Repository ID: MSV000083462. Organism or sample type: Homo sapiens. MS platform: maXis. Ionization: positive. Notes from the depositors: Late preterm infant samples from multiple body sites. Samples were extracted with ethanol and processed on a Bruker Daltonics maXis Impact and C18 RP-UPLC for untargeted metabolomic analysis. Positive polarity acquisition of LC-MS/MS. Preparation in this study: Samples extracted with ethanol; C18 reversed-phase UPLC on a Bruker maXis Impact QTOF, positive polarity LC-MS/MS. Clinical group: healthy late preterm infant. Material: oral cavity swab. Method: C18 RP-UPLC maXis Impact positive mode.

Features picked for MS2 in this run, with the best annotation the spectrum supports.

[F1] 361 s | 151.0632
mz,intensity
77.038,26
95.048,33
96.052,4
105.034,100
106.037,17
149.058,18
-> C6H7N4O+; most likely C6H6N4O as [M+H]+. No structure assigned. Estimated probability 0.91.

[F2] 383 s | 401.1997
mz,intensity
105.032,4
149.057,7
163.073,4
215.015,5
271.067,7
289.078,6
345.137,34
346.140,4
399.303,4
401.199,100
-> Not annotated.

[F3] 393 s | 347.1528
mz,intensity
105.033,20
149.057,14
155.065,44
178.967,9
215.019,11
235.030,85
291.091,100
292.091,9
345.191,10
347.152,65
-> Unknown.

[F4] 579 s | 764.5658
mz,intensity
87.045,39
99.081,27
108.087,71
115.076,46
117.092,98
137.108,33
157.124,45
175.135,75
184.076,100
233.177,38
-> [M+H]+ of PC O-36:6, C44H78NO7P (rule-based lipid annotation).
Fragment ions: 87.045: C4H7O2+ | 99.081: C6H11O+ | 115.076: C6H11O2+ | 117.092: C6H13O2+ | 157.124: C9H17O2+ | 175.135: C9H19O3+ | 233.177: C12H25O4+

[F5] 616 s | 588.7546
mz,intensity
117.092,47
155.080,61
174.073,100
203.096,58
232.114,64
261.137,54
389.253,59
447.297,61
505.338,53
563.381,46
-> Unassigned.

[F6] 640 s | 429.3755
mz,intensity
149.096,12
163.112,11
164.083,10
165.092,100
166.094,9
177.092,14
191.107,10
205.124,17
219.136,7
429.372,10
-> Ion formula C29H49O2+; adduct and structure open. Likely class: Prenol lipids. Estimated probability 0.99.
Fragment ions: 149.096: C10H13O+ | 163.112: C11H15O+ | 165.092: C10H13O2+ | 177.092: C11H13O2+ | 191.107: C12H15O2+ | 205.124: C13H17O2+ | 219.136: C14H19O2+ | 429.372: precursor
Candidates, with the chance of each: 12% Cc1c(C)c2c(c(C)c1O)C=CC(C)(CCCC(C)CCCC(C)CCCC(C)C)O2 as [M+H]+ | 9% Tocopherylquinone, CC1=C(C)C(=O)C(CCC(C)(O)CCCC(C)CCCC(C)CCCC(C)C)=C(C)C1=O as [M+H-H2O]+ | 4% Cc1c(C)c2c(c(C)c1O)CCC(C)(CCCC(C)CCCC(C)CCCC(C)(C)O)O2 as [M+H-H2O]+ | 3% 13-hydroxy-alpha-tocopherol, Cc1c(C)c2c(c(C)c1O)CCC(C)(CCCC(C)CCCC(C)CCCC(C)CO)O2 as [M+H-H2O]+ | 72% something else

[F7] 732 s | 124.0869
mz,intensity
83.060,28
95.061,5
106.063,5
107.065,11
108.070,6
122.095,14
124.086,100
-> Ion formula C6H10N3+; adduct and structure open. Likely class: Diazines. Estimated probability 1.00.
Fragment ions: 83.060: C4H7N2+ | 95.061: C5H7N2+ | 124.086: precursor
